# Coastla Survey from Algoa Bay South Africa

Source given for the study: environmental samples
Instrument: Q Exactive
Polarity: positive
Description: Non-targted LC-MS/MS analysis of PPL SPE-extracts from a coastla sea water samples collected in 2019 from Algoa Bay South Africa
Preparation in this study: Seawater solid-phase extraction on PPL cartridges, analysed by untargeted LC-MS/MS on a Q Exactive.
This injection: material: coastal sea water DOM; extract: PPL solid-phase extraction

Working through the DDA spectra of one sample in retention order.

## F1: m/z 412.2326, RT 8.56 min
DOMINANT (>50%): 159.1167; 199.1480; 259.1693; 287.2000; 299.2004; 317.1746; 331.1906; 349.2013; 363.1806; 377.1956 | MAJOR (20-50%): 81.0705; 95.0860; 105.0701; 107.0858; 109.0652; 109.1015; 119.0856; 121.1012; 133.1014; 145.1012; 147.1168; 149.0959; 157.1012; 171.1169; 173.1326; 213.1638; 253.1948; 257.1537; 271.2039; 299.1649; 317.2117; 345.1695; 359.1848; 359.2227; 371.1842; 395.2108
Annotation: Ion formula C21H34NO7+; adduct and structure open.
Fragment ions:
  377.1956 C21H29O6+
  363.1806 C20H27O6+
  359.1848 C21H27O5+
  349.2013 C20H29O5+
  345.1695 C20H25O5+
  331.1906 C20H27O4+
  317.2117 C20H29O3+
  317.1746 C19H25O4+
  299.2004 C20H27O2+
  299.1649 C19H23O3+
  287.2000 C19H27O2+
  259.1693 C17H23O2+
  253.1948 C19H25+
  213.1638 C16H21+
  199.1480 C15H19+
  173.1326 C13H17+
  171.1169 C13H15+
  159.1167 C12H15+
  157.1012 C12H13+
  149.0959 C10H13O+
  147.1168 C11H15+
  119.0856 C9H11+
  109.1015 C8H13+
  109.0652 C7H9O+
  107.0858 C8H11+
  105.0701 C8H9+
  95.0860 C7H11+
  81.0705 C6H9+

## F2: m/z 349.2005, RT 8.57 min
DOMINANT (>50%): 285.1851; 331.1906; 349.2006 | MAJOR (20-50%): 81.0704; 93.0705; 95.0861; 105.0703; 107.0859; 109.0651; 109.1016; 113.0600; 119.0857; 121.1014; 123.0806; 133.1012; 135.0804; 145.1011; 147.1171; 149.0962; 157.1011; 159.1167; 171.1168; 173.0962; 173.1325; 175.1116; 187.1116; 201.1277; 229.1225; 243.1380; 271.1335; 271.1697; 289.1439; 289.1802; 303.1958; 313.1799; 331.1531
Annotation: Ion formula C20H29O5+; adduct and structure open. Possibly an in-source product of F1.
Fragment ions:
  349.2006 C20H29O5+ precursor
  331.1906 C20H27O4+
  313.1799 C20H25O3+
  303.1958 C19H27O3+
  289.1802 C18H25O3+
  289.1439 C17H21O4+
  285.1851 C19H25O2+
  271.1697 C18H23O2+
  271.1335 C17H19O3+
  243.1380 C16H19O2+
  229.1225 C15H17O2+
  201.1277 C14H17O+
  187.1116 C13H15O+
  175.1116 C12H15O+
  173.1325 C13H17+
  171.1168 C13H15+
  159.1167 C12H15+
  157.1011 C12H13+
  149.0962 C10H13O+
  147.1171 C11H15+
  119.0857 C9H11+
  113.0600 C6H9O2+
  109.1016 C8H13+
  109.0651 C7H9O+
  107.0859 C8H11+
  105.0703 C8H9+
  95.0861 C7H11+
  93.0705 C7H9+
  81.0704 C6H9+

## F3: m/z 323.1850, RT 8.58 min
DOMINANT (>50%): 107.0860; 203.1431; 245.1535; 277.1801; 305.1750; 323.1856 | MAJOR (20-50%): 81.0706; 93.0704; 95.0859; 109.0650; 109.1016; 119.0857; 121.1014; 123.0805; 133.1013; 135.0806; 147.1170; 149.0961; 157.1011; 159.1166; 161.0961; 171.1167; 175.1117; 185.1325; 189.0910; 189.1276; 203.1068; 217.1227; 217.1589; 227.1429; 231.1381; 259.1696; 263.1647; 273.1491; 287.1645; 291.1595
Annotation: Ion formula C18H27O5+; adduct and structure open.
Fragment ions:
  323.1856 C18H27O5+ precursor
  305.1750 C18H25O4+
  291.1595 C17H23O4+
  287.1645 C18H23O3+
  277.1801 C17H25O3+
  273.1491 C17H21O3+
  263.1647 C16H23O3+
  259.1696 C17H23O2+
  245.1535 C16H21O2+
  231.1381 C15H19O2+
  227.1429 C16H19O+
  217.1589 C15H21O+
  217.1227 C14H17O2+
  203.1431 C14H19O+
  203.1068 C13H15O2+
  189.1276 C13H17O+
  189.0910 C12H13O2+
  185.1325 C14H17+
  175.1117 C12H15O+
  171.1167 C13H15+
  159.1166 C12H15+
  157.1011 C12H13+
  149.0961 C10H13O+
  147.1170 C11H15+
  119.0857 C9H11+
  109.1016 C8H13+
  109.0650 C7H9O+
  107.0860 C8H11+
  95.0859 C7H11+
  93.0704 C7H9+
  81.0706 C6H9+

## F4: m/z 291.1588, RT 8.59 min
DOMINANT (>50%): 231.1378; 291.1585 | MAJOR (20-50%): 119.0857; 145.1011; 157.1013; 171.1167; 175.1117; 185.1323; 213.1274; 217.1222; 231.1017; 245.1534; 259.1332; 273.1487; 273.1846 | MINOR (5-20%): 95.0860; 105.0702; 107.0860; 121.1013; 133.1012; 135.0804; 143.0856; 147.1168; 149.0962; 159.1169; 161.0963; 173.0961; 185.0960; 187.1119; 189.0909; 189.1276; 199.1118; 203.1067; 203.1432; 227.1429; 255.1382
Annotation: Ion formula C17H23O4+; adduct and structure open. Possibly an in-source product of F3.
Fragment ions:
  291.1585 C17H23O4+ precursor
  273.1487 C17H21O3+
  259.1332 C16H19O3+
  255.1382 C17H19O2+
  245.1534 C16H21O2+
  231.1378 C15H19O2+
  231.1017 C14H15O3+
  227.1429 C16H19O+
  217.1222 C14H17O2+
  213.1274 C15H17O+
  203.1432 C14H19O+
  203.1067 C13H15O2+
  199.1118 C14H15O+
  189.1276 C13H17O+
  189.0909 C12H13O2+
  187.1119 C13H15O+
  185.1323 C14H17+
  185.0960 C13H13O+
  175.1117 C12H15O+
  171.1167 C13H15+
  159.1169 C12H15+
  157.1013 C12H13+
  149.0962 C10H13O+
  147.1168 C11H15+
  143.0856 C11H11+
  119.0857 C9H11+
  107.0860 C8H11+
  105.0702 C8H9+
  95.0860 C7H11+

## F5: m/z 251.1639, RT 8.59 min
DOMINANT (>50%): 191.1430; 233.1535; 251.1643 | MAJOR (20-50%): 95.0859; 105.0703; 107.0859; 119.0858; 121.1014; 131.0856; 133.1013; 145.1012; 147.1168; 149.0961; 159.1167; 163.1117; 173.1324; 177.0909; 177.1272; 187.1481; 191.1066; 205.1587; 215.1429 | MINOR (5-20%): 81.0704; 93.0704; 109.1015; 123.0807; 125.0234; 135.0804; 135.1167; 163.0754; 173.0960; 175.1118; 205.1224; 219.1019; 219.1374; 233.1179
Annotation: Ion formula C15H23O3+; adduct and structure open.
Fragment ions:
  251.1643 C15H23O3+ precursor
  233.1535 C15H21O2+
  219.1374 C14H19O2+
  215.1429 C15H19O+
  205.1587 C14H21O+
  205.1224 C13H17O2+
  191.1430 C13H19O+
  191.1066 C12H15O2+
  187.1481 C14H19+
  177.1272 C12H17O+
  177.0909 C11H13O2+
  175.1118 C12H15O+
  173.1324 C13H17+
  163.1117 C11H15O+
  163.0754 C10H11O2+
  159.1167 C12H15+
  149.0961 C10H13O+
  147.1168 C11H15+
  135.1167 C10H15+
  131.0856 C10H11+
  125.0234 C6H5O3+
  119.0858 C9H11+
  109.1015 C8H13+
  107.0859 C8H11+
  105.0703 C8H9+
  95.0859 C7H11+
  93.0704 C7H9+
  81.0704 C6H9+

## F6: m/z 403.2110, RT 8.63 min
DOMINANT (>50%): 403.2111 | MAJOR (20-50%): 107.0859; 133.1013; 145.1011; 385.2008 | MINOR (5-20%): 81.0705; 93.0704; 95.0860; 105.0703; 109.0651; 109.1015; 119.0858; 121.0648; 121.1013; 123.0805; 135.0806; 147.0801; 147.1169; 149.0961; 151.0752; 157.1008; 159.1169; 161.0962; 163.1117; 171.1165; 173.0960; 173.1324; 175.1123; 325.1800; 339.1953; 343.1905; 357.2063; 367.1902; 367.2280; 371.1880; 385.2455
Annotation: Ion formula C23H31O6+; adduct and structure open.
Fragment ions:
  403.2111 C23H31O6+ precursor
  385.2008 C23H29O5+
  367.1902 C23H27O4+
  357.2063 C22H29O4+
  343.1905 C21H27O4+
  339.1953 C22H27O3+
  325.1800 C21H25O3+
  175.1123 C12H15O+
  173.1324 C13H17+
  171.1165 C13H15+
  163.1117 C11H15O+
  159.1169 C12H15+
  157.1008 C12H13+
  151.0752 C9H11O2+
  149.0961 C10H13O+
  147.1169 C11H15+
  147.0801 C10H11O+
  121.0648 C8H9O+
  119.0858 C9H11+
  109.1015 C8H13+
  109.0651 C7H9O+
  107.0859 C8H11+
  105.0703 C8H9+
  95.0860 C7H11+
  93.0704 C7H9+
  81.0705 C6H9+

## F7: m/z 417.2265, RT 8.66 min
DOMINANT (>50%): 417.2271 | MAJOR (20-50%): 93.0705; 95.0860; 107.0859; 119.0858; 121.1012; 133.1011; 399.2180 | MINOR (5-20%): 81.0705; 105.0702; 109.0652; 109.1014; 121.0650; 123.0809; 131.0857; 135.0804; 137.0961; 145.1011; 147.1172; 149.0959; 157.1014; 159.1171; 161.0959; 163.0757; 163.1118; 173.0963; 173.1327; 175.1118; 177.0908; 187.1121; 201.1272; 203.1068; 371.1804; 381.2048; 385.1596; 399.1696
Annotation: Ion formula C24H33O6+; adduct and structure open.
Fragment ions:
  417.2271 C24H33O6+ precursor
  399.2180 C24H31O5+
  203.1068 C13H15O2+
  201.1272 C14H17O+
  187.1121 C13H15O+
  177.0908 C11H13O2+
  175.1118 C12H15O+
  173.1327 C13H17+
  163.1118 C11H15O+
  163.0757 C10H11O2+
  159.1171 C12H15+
  157.1014 C12H13+
  149.0959 C10H13O+
  147.1172 C11H15+
  137.0961 C9H13O+
  131.0857 C10H11+
  121.0650 C8H9O+
  119.0858 C9H11+
  109.1014 C8H13+
  109.0652 C7H9O+
  107.0859 C8H11+
  105.0702 C8H9+
  95.0860 C7H11+
  93.0705 C7H9+
  81.0705 C6H9+

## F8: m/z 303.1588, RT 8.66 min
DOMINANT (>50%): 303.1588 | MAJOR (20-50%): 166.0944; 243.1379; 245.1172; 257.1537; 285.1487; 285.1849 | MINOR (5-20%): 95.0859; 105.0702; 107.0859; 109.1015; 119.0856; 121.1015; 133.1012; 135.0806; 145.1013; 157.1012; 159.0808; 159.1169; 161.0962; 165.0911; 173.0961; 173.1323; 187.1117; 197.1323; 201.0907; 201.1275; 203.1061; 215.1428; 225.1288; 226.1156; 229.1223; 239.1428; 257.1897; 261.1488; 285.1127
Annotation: Ion formula C18H23O4+; adduct and structure open.
Fragment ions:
  303.1588 C18H23O4+ precursor
  285.1487 C18H21O3+
  261.1488 C16H21O3+
  257.1537 C17H21O2+
  245.1172 C15H17O3+
  243.1379 C16H19O2+
  239.1428 C17H19O+
  229.1223 C15H17O2+
  215.1428 C15H19O+
  203.1061 C13H15O2+
  201.1275 C14H17O+
  201.0907 C13H13O2+
  197.1323 C15H17+
  187.1117 C13H15O+
  173.1323 C13H17+
  165.0911 C10H13O2+
  159.1169 C12H15+
  159.0808 C11H11O+
  157.1012 C12H13+
  119.0856 C9H11+
  109.1015 C8H13+
  107.0859 C8H11+
  105.0702 C8H9+
  95.0859 C7H11+

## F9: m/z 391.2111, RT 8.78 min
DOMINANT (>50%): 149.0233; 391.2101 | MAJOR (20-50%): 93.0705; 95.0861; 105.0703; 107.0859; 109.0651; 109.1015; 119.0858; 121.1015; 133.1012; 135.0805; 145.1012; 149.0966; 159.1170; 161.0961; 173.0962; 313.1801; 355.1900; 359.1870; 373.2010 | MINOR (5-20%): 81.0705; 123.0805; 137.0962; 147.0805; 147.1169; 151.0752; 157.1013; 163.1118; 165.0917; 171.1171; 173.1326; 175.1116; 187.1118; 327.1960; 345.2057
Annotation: Ion C22H31O6+, likely [M+H]+ of C22H30O6; structure open.
Candidates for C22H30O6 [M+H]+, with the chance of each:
  Neoquassin, COC1=CC(C)C2CC3OC(O)CC4C(C)=C(OC)C(=O)C(C2(C)C1=O)C34C: 37%
  COC1=CC(C)C2CC(O)C3(C)C(CC=O)C(C)=C(OC)C(=O)C3C2(C)C1=O: 5%
  Picrasin D, COC1=CC(C)C2CC3OC(=O)CC4C(C)C5OCOC5C(C2(C)C1=O)C34C: 3%
  not listed: 55%
Fragment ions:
  391.2101 C22H31O6+ precursor
  373.2010 C22H29O5+
  355.1900 C22H27O4+
  345.2057 C21H29O4+
  327.1960 C21H27O3+
  313.1801 C20H25O3+
  187.1118 C13H15O+
  175.1116 C12H15O+
  173.1326 C13H17+
  171.1171 C13H15+
  165.0917 C10H13O2+
  163.1118 C11H15O+
  159.1170 C12H15+
  157.1013 C12H13+
  151.0752 C9H11O2+
  149.0966 C10H13O+
  149.0233 C8H5O3+
  147.1169 C11H15+
  147.0805 C10H11O+
  137.0962 C9H13O+
  119.0858 C9H11+
  109.1015 C8H13+
  109.0651 C7H9O+
  107.0859 C8H11+
  105.0703 C8H9+
  95.0861 C7H11+
  93.0705 C7H9+
  81.0705 C6H9+

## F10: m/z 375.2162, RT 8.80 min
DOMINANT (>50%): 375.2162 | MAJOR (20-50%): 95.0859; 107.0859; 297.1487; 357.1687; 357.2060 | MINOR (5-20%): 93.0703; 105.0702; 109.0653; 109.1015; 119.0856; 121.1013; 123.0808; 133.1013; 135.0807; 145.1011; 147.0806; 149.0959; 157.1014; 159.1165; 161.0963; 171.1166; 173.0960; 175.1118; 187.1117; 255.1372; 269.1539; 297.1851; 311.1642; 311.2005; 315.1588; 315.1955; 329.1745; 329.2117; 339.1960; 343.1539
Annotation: Ion formula C22H31O5+; adduct and structure open.
Fragment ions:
  375.2162 C22H31O5+ precursor
  357.2060 C22H29O4+
  339.1960 C22H27O3+
  329.2117 C21H29O3+
  329.1745 C20H25O4+
  315.1955 C20H27O3+
  315.1588 C19H23O4+
  311.2005 C21H27O2+
  311.1642 C20H23O3+
  297.1851 C20H25O2+
  297.1487 C19H21O3+
  269.1539 C18H21O2+
  255.1372 C17H19O2+
  187.1117 C13H15O+
  175.1118 C12H15O+
  171.1166 C13H15+
  159.1165 C12H15+
  157.1014 C12H13+
  149.0959 C10H13O+
  147.0806 C10H11O+
  119.0856 C9H11+
  109.1015 C8H13+
  109.0653 C7H9O+
  107.0859 C8H11+
  105.0702 C8H9+
  95.0859 C7H11+
  93.0703 C7H9+

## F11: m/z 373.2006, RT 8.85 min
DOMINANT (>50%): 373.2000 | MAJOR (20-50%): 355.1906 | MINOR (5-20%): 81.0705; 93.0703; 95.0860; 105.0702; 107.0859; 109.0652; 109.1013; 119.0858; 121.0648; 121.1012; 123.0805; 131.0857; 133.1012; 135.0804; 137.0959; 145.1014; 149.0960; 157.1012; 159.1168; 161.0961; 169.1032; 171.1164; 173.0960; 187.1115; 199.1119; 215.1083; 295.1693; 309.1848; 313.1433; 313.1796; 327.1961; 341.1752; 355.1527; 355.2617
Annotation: Ion formula C22H29O5+; adduct and structure open.
Fragment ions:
  373.2000 C22H29O5+ precursor
  355.1906 C22H27O4+
  341.1752 C21H25O4+
  327.1961 C21H27O3+
  313.1796 C20H25O3+
  313.1433 C19H21O4+
  309.1848 C21H25O2+
  295.1693 C20H23O2+
  199.1119 C14H15O+
  187.1115 C13H15O+
  171.1164 C13H15+
  159.1168 C12H15+
  157.1012 C12H13+
  149.0960 C10H13O+
  137.0959 C9H13O+
  131.0857 C10H11+
  121.0648 C8H9O+
  119.0858 C9H11+
  109.1013 C8H13+
  109.0652 C7H9O+
  107.0859 C8H11+
  105.0702 C8H9+
  95.0860 C7H11+
  93.0703 C7H9+
  81.0705 C6H9+

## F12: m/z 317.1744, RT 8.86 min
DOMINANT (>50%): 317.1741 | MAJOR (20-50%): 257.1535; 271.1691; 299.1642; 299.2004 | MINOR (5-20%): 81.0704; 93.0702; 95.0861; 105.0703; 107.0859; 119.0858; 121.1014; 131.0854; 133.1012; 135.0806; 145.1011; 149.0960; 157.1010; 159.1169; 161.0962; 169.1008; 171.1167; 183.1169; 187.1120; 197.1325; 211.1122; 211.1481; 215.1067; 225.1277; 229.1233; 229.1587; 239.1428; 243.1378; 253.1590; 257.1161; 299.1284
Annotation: Ion formula C19H25O4+; adduct and structure open.
Fragment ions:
  317.1741 C19H25O4+ precursor
  299.1642 C19H23O3+
  271.1691 C18H23O2+
  257.1535 C17H21O2+
  253.1590 C18H21O+
  243.1378 C16H19O2+
  239.1428 C17H19O+
  229.1587 C16H21O+
  229.1233 C15H17O2+
  225.1277 C16H17O+
  215.1067 C14H15O2+
  211.1481 C16H19+
  211.1122 C15H15O+
  197.1325 C15H17+
  187.1120 C13H15O+
  183.1169 C14H15+
  171.1167 C13H15+
  169.1008 C13H13+
  159.1169 C12H15+
  157.1010 C12H13+
  149.0960 C10H13O+
  131.0854 C10H11+
  119.0858 C9H11+
  107.0859 C8H11+
  105.0703 C8H9+
  95.0861 C7H11+
  93.0702 C7H9+
  81.0704 C6H9+

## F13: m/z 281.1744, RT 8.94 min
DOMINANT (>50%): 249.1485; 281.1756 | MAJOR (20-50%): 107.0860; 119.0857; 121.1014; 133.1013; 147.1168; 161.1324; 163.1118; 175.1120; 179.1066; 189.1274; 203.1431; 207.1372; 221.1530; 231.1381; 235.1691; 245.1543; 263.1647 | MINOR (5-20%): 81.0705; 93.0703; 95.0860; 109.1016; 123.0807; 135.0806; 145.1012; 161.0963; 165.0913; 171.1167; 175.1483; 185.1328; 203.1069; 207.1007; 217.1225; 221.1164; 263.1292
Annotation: Ion formula C16H25O4+; adduct and structure open.
Fragment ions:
  281.1756 C16H25O4+ precursor
  263.1647 C16H23O3+
  249.1485 C15H21O3+
  245.1543 C16H21O2+
  235.1691 C15H23O2+
  231.1381 C15H19O2+
  221.1530 C14H21O2+
  221.1164 C13H17O3+
  217.1225 C14H17O2+
  207.1372 C13H19O2+
  207.1007 C12H15O3+
  203.1431 C14H19O+
  203.1069 C13H15O2+
  189.1274 C13H17O+
  185.1328 C14H17+
  179.1066 C11H15O2+
  175.1483 C13H19+
  175.1120 C12H15O+
  171.1167 C13H15+
  165.0913 C10H13O2+
  163.1118 C11H15O+
  161.1324 C12H17+
  147.1168 C11H15+
  119.0857 C9H11+
  109.1016 C8H13+
  107.0860 C8H11+
  95.0860 C7H11+
  93.0703 C7H9+
  81.0705 C6H9+

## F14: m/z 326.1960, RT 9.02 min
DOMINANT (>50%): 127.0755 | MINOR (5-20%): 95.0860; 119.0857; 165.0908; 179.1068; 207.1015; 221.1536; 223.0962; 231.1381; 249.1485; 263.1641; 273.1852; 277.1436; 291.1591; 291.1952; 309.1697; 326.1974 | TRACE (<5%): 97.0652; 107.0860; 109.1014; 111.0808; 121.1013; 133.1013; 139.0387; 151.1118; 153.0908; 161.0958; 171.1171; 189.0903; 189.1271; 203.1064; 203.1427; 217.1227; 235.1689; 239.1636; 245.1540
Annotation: Ion C17H28NO5+, likely [M+NH4]+ of C17H24O5; structure open.
Fragment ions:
  326.1974 C17H28NO5+ precursor
  309.1697 C17H25O5+
  291.1591 C17H23O4+
  277.1436 C16H21O4+
  263.1641 C16H23O3+
  249.1485 C15H21O3+
  239.1636 C14H23O3+
  235.1689 C15H23O2+
  231.1381 C15H19O2+
  223.0962 C12H15O4+
  221.1536 C14H21O2+
  207.1015 C12H15O3+
  179.1068 C11H15O2+
  165.0908 C10H13O2+
  139.0387 C7H7O3+
  127.0755 C7H11O2+
  119.0857 C9H11+
  111.0808 C7H11O+
  95.0860 C7H11+

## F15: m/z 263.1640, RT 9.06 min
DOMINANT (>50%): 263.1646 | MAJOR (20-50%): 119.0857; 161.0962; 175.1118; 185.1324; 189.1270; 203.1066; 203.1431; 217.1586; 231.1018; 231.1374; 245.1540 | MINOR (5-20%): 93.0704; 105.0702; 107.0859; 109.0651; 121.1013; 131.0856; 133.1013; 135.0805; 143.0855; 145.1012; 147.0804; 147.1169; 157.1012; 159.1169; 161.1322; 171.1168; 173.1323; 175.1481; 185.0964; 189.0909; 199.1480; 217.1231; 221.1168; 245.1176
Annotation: Ion formula C16H23O3+; adduct and structure open. May be an in-source fragment of F14.
Fragment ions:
  263.1646 C16H23O3+ precursor
  245.1540 C16H21O2+
  231.1374 C15H19O2+
  221.1168 C13H17O3+
  217.1586 C15H21O+
  217.1231 C14H17O2+
  203.1431 C14H19O+
  203.1066 C13H15O2+
  199.1480 C15H19+
  189.1270 C13H17O+
  189.0909 C12H13O2+
  185.1324 C14H17+
  185.0964 C13H13O+
  175.1481 C13H19+
  175.1118 C12H15O+
  173.1323 C13H17+
  171.1168 C13H15+
  161.1322 C12H17+
  159.1169 C12H15+
  157.1012 C12H13+
  147.1169 C11H15+
  147.0804 C10H11O+
  143.0855 C11H11+
  131.0856 C10H11+
  119.0857 C9H11+
  109.0651 C7H9O+
  107.0859 C8H11+
  105.0702 C8H9+
  93.0704 C7H9+

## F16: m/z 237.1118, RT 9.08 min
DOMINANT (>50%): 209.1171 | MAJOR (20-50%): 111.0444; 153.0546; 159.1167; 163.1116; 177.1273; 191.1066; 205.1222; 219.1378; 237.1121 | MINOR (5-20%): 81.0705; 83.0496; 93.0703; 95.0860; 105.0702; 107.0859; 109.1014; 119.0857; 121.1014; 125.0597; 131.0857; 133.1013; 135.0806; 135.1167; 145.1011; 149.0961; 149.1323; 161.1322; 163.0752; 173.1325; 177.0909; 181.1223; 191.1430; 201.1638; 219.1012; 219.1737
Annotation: Ion formula C13H17O4+; adduct and structure open.
Fragment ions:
  237.1121 C13H17O4+ precursor
  219.1012 C13H15O3+
  209.1171 C12H17O3+
  191.1066 C12H15O2+
  181.1223 C11H17O2+
  177.0909 C11H13O2+
  163.1116 C11H15O+
  163.0752 C10H11O2+
  159.1167 C12H15+
  153.0546 C8H9O3+
  149.1323 C11H17+
  149.0961 C10H13O+
  135.1167 C10H15+
  131.0857 C10H11+
  125.0597 C7H9O2+
  119.0857 C9H11+
  111.0444 C6H7O2+
  109.1014 C8H13+
  107.0859 C8H11+
  105.0702 C8H9+
  95.0860 C7H11+
  93.0703 C7H9+
  83.0496 C5H7O+
  81.0705 C6H9+

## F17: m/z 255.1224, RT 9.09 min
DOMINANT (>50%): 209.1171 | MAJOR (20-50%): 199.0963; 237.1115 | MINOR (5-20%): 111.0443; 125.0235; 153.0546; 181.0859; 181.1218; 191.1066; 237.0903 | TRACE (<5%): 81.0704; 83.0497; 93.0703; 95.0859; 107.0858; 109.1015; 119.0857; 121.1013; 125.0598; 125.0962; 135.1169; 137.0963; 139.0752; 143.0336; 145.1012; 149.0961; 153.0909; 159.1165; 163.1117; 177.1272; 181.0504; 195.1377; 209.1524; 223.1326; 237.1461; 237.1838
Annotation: Ion C13H19O5+, likely [M+H]+ of C13H18O5; structure open.
Candidates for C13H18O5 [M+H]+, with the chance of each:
  CC(=O)C(CC(=O)O)C1=C(O)CC(C)(C)CC1=O: 25%
  CC1(C)CC(=O)C(=C(O)CCCC(=O)O)C(=O)C1: 22%
  CC1(C)CC2(C)CC(=O)C1C(C(=O)O)C2C(=O)O: 9%
  not listed: 44%
Fragment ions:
  237.1115 C13H17O4+
  209.1171 C12H17O3+
  199.0963 C10H15O4+
  191.1066 C12H15O2+
  181.1218 C11H17O2+
  181.0859 C10H13O3+
  153.0909 C9H13O2+
  153.0546 C8H9O3+
  125.0235 C6H5O3+
  111.0443 C6H7O2+
  107.0858 C8H11+

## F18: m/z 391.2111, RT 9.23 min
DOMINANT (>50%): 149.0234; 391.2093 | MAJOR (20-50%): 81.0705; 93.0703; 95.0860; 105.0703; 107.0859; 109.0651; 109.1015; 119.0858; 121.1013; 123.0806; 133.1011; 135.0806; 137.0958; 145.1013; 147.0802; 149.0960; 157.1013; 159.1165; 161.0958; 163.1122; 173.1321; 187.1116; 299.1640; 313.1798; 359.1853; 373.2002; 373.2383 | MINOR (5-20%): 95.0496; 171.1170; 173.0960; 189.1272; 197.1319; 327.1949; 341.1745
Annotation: Unknown.
